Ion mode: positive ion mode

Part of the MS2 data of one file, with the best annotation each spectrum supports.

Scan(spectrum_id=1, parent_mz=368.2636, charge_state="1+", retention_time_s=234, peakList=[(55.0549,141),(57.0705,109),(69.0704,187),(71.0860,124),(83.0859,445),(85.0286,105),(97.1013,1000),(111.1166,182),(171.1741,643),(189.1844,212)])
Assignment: Main product ions: 189.1844 C11H25O2+, 171.1741 C11H23O+, 97.1013 C7H13+, 83.0859 C6H11+. Ion C17H38NO7+, likely [M+NH4]+ of C17H34O7; structure open. Class: Fatty Acyls. (p = 0.96)

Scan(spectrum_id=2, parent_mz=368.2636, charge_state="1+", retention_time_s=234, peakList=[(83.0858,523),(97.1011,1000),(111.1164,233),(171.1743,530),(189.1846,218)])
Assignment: Peaks explained: 171.1743 C11H23O+, 97.1011 C7H13+, 83.0858 C6H11+. Ion C17H38NO7+, likely [M+NH4]+ of C17H34O7; structure open. Class: Fatty Acyls. (p = 0.97)

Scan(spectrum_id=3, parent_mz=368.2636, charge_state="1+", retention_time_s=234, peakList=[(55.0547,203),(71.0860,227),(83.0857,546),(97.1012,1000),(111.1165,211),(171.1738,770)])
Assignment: Fragment formulas: 171.1738 C11H23O+, 97.1012 C7H13+. Ion C17H38NO7+, likely [M+NH4]+ of C17H34O7; structure open. Class: Fatty Acyls. (p = 0.97)
